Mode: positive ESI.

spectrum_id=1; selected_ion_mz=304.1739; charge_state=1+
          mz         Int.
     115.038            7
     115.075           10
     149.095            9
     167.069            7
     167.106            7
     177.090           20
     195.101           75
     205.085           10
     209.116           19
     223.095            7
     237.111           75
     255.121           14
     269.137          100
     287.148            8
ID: C14H26NO6+; most likely C14H22O6 as [M+NH4]+. No structure assigned. Estimated probability 0.98. RT 409 s.
Peaks: 115.038 C5H7O3+; 115.075 C6H11O2+; 149.095 C10H13O+; 167.069 C9H11O3+; 167.106 C10H15O2+; 177.090 C11H13O2+; 195.101 C11H15O3+; 205.085 C12H13O3+ loss of C2H13NO3; 209.116 C12H17O3+ loss of C2H9NO3; 223.095 C12H15O4+ loss of C2H11NO2; 237.111 C13H17O4+ loss of CH9NO2; 255.121 C13H19O5+ loss of CH7NO; 269.137 C14H21O5+ loss of H2O + NH3; 287.148 C14H23O6+ loss of NH3

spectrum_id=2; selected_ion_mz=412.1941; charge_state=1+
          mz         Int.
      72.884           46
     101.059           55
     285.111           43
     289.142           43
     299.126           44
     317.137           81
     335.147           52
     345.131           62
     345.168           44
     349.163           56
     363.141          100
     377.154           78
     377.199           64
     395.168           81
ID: C20H30NO8+; most likely C20H26O8 as [M+NH4]+. No structure assigned. Estimated probability 0.96. RT 410 s.
Peaks: 101.059 C5H9O2+; 285.111 C17H17O4+; 289.142 C17H21O4+; 299.126 C18H19O4+; 317.137 C18H21O5+ loss of C2H9NO3; 335.147 C18H23O6+ loss of C2H7NO2; 345.131 C19H21O6+ loss of CH9NO2; 349.163 C19H25O6+ loss of CH5NO2; 363.141 C19H23O7+ loss of CH7NO; 395.168 C20H27O8+ loss of NH3

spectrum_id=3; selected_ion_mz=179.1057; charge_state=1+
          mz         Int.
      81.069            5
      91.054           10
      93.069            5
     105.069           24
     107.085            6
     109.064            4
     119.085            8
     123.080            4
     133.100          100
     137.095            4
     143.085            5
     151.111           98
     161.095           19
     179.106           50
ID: The ion is C11H15O2+. Estimated probability 1.00. RT 409 s.
Peaks: 81.069 C6H9+ loss of C5H6O2; 91.054 C7H7+ loss of C4H8O2; 93.069 C7H9+ loss of C4H6O2; 105.069 C8H9+ loss of C3H6O2; 107.085 C8H11+ loss of C3H4O2; 109.064 C7H9O+ loss of C4H6O; 119.085 C9H11+ loss of C2H4O2; 123.080 C8H11O+ loss of C3H4O; 133.100 C10H13+ loss of CH2O2; 137.095 C9H13O+ loss of C2H2O; 143.085 C11H11+ loss of 2 H2O; 151.111 C10H15O+ loss of CO; 161.095 C11H13O+ loss of H2O; 179.106 C11H15O2+ precursor

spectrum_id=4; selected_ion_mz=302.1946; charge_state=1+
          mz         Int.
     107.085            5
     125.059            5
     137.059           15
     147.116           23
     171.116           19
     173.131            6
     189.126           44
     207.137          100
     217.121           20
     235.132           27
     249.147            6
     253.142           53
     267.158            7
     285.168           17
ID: C15H28NO5+; most likely C15H24O5 as [M+NH4]+. No structure assigned. Estimated probability 1.00. RT 409 s.
Peaks: 107.085 C8H11+; 125.059 C7H9O2+; 137.059 C8H9O2+; 147.116 C11H15+; 171.116 C13H15+; 173.131 C13H17+; 189.126 C13H17O+; 207.137 C13H19O2+ loss of C2H9NO3; 217.121 C14H17O2+ loss of CH11NO3; 235.132 C14H19O3+ loss of CH9NO2; 249.147 C15H21O3+ loss of 2 H2O + NH3; 253.142 C14H21O4+ loss of CH7NO; 267.158 C15H23O4+ loss of H2O + NH3; 285.168 C15H25O5+ loss of NH3

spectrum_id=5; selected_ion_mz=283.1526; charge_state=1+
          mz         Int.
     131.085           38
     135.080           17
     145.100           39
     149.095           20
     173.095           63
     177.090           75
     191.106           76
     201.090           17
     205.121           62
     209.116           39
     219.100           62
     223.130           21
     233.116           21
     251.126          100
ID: The ion is C15H23O5+. Estimated probability 1.00. RT 410 s.
Peaks: 131.085 C10H11+; 135.080 C9H11O+; 145.100 C11H13+; 149.095 C10H13O+; 173.095 C12H13O+; 177.090 C11H13O2+; 191.106 C12H15O2+ loss of C3H8O3; 201.090 C13H13O2+ loss of C2H10O3; 205.121 C13H17O2+ loss of C2H6O3; 209.116 C12H17O3+ loss of C3H6O2; 219.100 C13H15O3+ loss of C2H8O2; 233.116 C14H17O3+ loss of CH6O2; 251.126 C14H19O4+ loss of CH4O

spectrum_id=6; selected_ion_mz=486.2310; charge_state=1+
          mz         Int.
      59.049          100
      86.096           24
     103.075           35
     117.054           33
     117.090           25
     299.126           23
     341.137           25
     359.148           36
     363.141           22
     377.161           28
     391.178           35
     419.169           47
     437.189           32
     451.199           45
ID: The ion is C23H36NO10+. Estimated probability 0.91. RT 411 s.
Peaks: 59.049 C3H7O+; 103.075 C5H11O2+; 117.054 C5H9O3+; 117.090 C6H13O2+; 341.137 C20H21O5+; 359.148 C20H23O6+; 419.169 C22H27O8+ loss of CH9NO2

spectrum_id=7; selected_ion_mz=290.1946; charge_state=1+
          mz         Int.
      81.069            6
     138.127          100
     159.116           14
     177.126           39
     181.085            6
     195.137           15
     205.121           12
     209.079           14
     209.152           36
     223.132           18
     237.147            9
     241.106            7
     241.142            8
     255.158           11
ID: The ion is C14H28NO5+. Estimated probability 1.00. RT 411 s.
Peaks: 81.069 C6H9+; 159.116 C12H15+; 177.126 C12H17O+; 195.137 C12H19O2+ loss of C2H9NO3; 205.121 C13H17O2+ loss of CH11NO3; 209.152 C13H21O2+ loss of CH7NO3; 223.132 C13H19O3+ loss of CH9NO2; 237.147 C14H21O3+ loss of 2 H2O + NH3; 241.142 C13H21O4+ loss of CH7NO; 255.158 C14H23O4+ loss of H2O + NH3

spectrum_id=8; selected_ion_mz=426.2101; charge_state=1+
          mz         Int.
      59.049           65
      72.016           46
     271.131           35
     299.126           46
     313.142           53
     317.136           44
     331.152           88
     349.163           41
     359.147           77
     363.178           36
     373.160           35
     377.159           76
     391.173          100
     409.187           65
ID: C21H32NO8+; most likely C21H28O8 as [M+NH4]+. No structure assigned. Estimated probability 0.96. RT 411 s.
Peaks: 59.049 C3H7O+; 299.126 C18H19O4+; 313.142 C19H21O4+; 317.136 C18H21O5+; 331.152 C19H23O5+ loss of C2H9NO3; 349.163 C19H25O6+ loss of C2H7NO2; 359.147 C20H23O6+ loss of CH9NO2; 363.178 C20H27O6+ loss of CH5NO2; 391.173 C21H27O7+ loss of H2O + NH3

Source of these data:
Listed for the study as a whole: environmental samples, Synechococcus
MS platform: Q Exactive Plus
Preparation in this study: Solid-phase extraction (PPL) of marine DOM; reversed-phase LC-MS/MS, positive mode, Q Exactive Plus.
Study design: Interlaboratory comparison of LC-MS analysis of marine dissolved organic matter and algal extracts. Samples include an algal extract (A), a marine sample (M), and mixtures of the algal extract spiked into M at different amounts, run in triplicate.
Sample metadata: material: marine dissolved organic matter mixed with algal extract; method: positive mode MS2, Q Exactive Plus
Project: DOM Inter-Laboratory-LCMS-2021-Lab030
Tags: DOM, Interlab study
MassIVE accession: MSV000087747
